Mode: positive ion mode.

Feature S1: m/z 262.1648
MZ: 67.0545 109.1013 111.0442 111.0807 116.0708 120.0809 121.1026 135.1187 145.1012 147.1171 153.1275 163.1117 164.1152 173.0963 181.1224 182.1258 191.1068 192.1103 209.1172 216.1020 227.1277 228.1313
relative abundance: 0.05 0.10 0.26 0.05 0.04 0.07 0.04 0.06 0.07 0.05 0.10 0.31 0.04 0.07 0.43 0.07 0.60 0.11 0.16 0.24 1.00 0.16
ann: [C5H7+ (loss of C7H17NO5)] [C8H13+ (loss of C4H11NO5)] [C6H7O2+ (loss of C6H17NO3)] [C7H11O+ (loss of C5H13NO4)] - - - - [C11H13+ (loss of CH11NO5)] [C11H15+ (loss of CH9NO5)] [C10H17O+ (loss of C2H7NO4)] [C11H15O+ (loss of CH9NO4)] - [C12H13O+ (loss of H11NO4)] [C11H17O2+ (loss of CH7NO3)] - [C12H15O2+ (loss of H9NO3)] - [C12H17O3+ (loss of 2 H2O + NH3)] - [C12H19O4+ (loss of H2O + NH3)] -
Result: C12H24NO5+; most likely C12H20O5 as [M+NH4]+. No structure assigned. (p = 0.99). Retention time: 3.1 min.
Possible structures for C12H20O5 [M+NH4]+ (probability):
  4-Oxododecanedioic acid, O=C(O)CCCCCCCC(=O)CCC(=O)O, p=30%
  6-Oxododecanedioic acid, O=C(O)CCCCCC(=O)CCCCC(=O)O, p=4%
  none of these, p=66%

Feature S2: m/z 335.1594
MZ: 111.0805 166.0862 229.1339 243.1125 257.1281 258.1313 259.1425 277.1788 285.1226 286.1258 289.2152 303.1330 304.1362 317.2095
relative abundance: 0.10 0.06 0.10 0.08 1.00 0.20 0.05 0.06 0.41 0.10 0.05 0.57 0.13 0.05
ann: [C7H11O+] [C9H12NO2+ (loss of C8H11NO3)] [C14H17N2O+ (loss of C3H6O4)] [C14H15N2O2+ (loss of C3H8O3)] [C15H17N2O2+ (loss of C2H6O3)] - [C15H19N2O2+ (loss of C2H4O3)] - [C16H17N2O3+ (loss of CH6O2)] - - [C16H19N2O4+ (loss of CH4O)] - -
Result: C17H23N2O5+; most likely C17H22N2O5 as [M+H]+. No structure assigned. (p = 0.96). Retention time: 3.1 min.

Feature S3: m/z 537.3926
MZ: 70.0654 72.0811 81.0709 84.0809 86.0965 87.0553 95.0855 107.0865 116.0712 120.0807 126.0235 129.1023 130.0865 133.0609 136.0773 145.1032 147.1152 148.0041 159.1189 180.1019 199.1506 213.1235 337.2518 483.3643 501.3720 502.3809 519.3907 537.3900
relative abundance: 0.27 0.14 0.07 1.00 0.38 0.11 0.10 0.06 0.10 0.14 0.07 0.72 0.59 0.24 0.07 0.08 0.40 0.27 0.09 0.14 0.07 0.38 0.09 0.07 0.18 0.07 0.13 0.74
ann: [C4H8N+] [C4H10N+] [C6H9+] [C5H10N+] [C5H12N+] [C3H7N2O+] [C7H11+] [C8H11+] [C5H10NO2+] [C8H10N+] - [C6H13N2O+] [C6H12NO2+] [C4H9N2O3+] - - - - - [C10H14NO2+] - [C10H17N2O3+] - - [C30H49N2O4+ (loss of 2 H2O)] - - [precursor]
Result: C30H53N2O6+; most likely C30H52N2O6 as [M+H]+. No structure assigned. Class: Steroids and steroid derivatives. (p = 0.94). Retention time: 3.1 min.
Possible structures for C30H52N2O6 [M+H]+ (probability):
  Lys-bMCA, CC(CCC(=O)NC(CCCCN)C(=O)O)C1CCC2C3C(O)C(O)C4CC(O)CCC4(C)C3CCC12C (in silico), p=7%
  Lys-CA, CC(CCC(=O)NC(CCCCN)C(=O)O)C1CCC2C3C(O)CC4CC(O)CCC4(C)C3CC(O)C12C, p=5%
  none of these, p=88%

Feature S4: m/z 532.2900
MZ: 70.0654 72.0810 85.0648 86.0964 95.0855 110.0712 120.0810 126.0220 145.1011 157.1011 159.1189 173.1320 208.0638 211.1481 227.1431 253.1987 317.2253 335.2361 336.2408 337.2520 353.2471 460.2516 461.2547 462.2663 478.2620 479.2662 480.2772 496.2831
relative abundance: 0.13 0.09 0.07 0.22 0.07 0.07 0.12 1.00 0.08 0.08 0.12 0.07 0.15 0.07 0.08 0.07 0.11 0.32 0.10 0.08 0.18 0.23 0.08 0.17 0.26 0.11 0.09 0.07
ann: [C4H8N+] [C4H10N+] [C5H9O+] [C5H12N+] [C7H11+] - [C8H10N+] [C2H8NO3S+] [C11H13+] [C12H13+] - [C13H17+] [C7H14NO4S+] [C16H19+] [C16H19O+] [C16H29S+] [C24H29+] [C24H31O+ (loss of C2H15NO7S)] - [C24H33O+ (loss of C2H13NO7S)] [C24H33O2+ (loss of C2H13NO6S)] [C26H38NO4S+ (loss of H8O4)] - - [C26H40NO5S+ (loss of 3 H2O)] - - -
Result: C26H46NO8S+; most likely C26H45NO8S as [M+H]+. No structure assigned. Class: Steroids and steroid derivatives. (p = 0.92). Retention time: 3.1 min.
Possible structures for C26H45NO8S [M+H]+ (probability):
  CC(CCC(=O)NCCS(=O)(=O)O)C1C(O)CC2C3C(O)C(O)C4CC(O)CCC4(C)C3CCC21C (in silico), p=5%
  CC(CCC(=O)NCCS(=O)(=O)O)C1CCC2C3C(O)CC4C(O)C(O)CCC4(C)C3CC(O)C12C, p=4%
  CC(CCC(=O)NCCS(=O)(=O)O)C1CCC2(O)C3C(O)CC4CC(O)CC(O)C4(C)C3CCC12C, p=4%
  none of these, p=87%

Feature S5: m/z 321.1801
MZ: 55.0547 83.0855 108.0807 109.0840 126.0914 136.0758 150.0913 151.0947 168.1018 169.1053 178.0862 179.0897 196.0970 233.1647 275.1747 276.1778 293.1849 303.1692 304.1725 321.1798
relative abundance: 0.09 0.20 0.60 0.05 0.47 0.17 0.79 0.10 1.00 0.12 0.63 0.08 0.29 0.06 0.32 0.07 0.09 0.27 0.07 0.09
ann: [C4H7+] [C6H11+] [C7H10N+] - [C7H12NO+ (loss of C10H13NO3)] [C8H10NO+ (loss of C9H15NO3)] [C9H12NO+ (loss of C8H13NO3)] - [C9H14NO2+ (loss of C8H11NO2)] - [C10H12NO2+ (loss of C7H13NO2)] - [C10H14NO3+ (loss of C7H11NO)] [C14H21N2O+ (loss of C3H4O3)] [C16H23N2O2+ (loss of CH2O2)] - [C16H25N2O3+ (loss of CO)] [C17H23N2O3+ (loss of H2O)] - [precursor]
Result: C17H25N2O4+; most likely C17H24N2O4 as [M+H]+. No structure assigned. (p = 0.92). Retention time: 3.2 min.

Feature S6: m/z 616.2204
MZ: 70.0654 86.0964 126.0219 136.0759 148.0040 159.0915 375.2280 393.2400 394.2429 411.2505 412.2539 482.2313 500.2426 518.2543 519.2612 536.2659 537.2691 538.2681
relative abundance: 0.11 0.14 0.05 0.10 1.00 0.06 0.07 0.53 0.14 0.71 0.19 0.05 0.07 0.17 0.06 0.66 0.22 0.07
ann: [C4H8N+] [C5H12N+] [C2H8NO3S+] [C8H10NO+] - - - - - [C24H36NaO4+] - - - [C26H41NNaO6S+ (loss of H2O4S)] [C25H43O9S+ (loss of CNNaOS)] [C26H43NNaO7S+ (loss of SO3)] - -
Result: C26H43NNaO10S2+; most likely C26H43NO10S2 as [M+Na]+. No structure assigned. (p = 0.98). Retention time: 3.2 min.
Possible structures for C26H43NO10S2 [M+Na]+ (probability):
  CC(CCC(=O)NCCS(=O)(=O)O)C1CCC2C3C(=O)CC4CC(OS(=O)(=O)O)CCC4(C)C3CC(O)C12C (in silico), p=7%
  CC(CCC(=O)NCCS(=O)(=O)O)C1CCC2C3C(OS(=O)(=O)O)CC4CC(=O)CCC4(C)C3CC(O)C12C (in silico), p=4%
  none of these, p=89%

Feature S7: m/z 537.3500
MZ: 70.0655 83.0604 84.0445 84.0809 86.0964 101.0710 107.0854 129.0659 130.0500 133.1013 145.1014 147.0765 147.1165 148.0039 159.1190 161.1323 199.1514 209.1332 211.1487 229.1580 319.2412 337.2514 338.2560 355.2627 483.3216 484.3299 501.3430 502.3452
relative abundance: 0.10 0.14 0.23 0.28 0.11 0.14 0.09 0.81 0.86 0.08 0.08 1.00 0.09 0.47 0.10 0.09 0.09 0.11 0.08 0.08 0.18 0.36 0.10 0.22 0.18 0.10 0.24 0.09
ann: [C4H8N+] [C4H7N2+] [C4H6NO+] [C5H10N+] [C5H12N+] [C4H9N2O+] [C8H11+] [C5H9N2O2+] [C5H8NO3+] [C10H13+] [C11H13+] [C5H11N2O3+] [C11H15+] - - [C12H17+] - [C16H17+] [C16H19+] [C16H21O+] - - - [C24H35O2+ (loss of C5H14N2O5)] [C29H43N2O4+ (loss of 3 H2O)] - - -
Result: Gln-CA, CC(CCC(=O)NC(CCC(N)=O)C(=O)O)C1CCC2C3C(O)CC4CC(O)CCC4(C)C3CC(O)C12C or a close isomer (C29H48N2O7, [M+H]+). Class: Steroids and steroid derivatives. (p = 0.93). Retention time: 3.3 min.

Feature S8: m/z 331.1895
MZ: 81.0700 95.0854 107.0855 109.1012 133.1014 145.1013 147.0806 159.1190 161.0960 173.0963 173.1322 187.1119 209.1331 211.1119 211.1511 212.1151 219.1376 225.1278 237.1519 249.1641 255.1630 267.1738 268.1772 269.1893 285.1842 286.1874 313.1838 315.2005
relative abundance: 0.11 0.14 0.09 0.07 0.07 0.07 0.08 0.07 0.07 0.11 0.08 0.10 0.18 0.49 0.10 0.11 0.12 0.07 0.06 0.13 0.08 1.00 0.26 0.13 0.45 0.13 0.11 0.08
ann: [C6H9+] [C7H11+] [C8H11+] [C8H13+] [C10H13+ (loss of C10H14O4)] [C11H13+ (loss of C9H14O4)] [C10H11O+ (loss of C10H16O3)] - [C11H13O+ (loss of C9H14O3)] [C12H13O+ (loss of C8H14O3)] [C13H17+ (loss of C7H10O4)] [C13H15O+ (loss of C7H12O3)] [C16H17+ (loss of C4H10O4)] [C15H15O+ (loss of C5H12O3)] - - [C14H19O2+ (loss of C6H8O2)] [C16H17O+ (loss of C4H10O3)] - [C19H21+ (loss of CH6O4)] - [C19H23O+ (loss of CH2O2 + H2O)] - [C19H25O+ (loss of CH2O3)] [C19H25O2+ (loss of CH2O2)] - - -
Result: The ion is C20H27O4+. (p = 1.00). Retention time: 3.3 min.

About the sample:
Sample origin: Mus musculus
Acquired on: Q Exactive
Treatment: air (control)
Method: RPLC positive mode Q Exactive
Health: healthy
Material: feces
Medium: high-fat diet
Time: age 15.5 weeks
Genotype: Ldlr knockout
Study: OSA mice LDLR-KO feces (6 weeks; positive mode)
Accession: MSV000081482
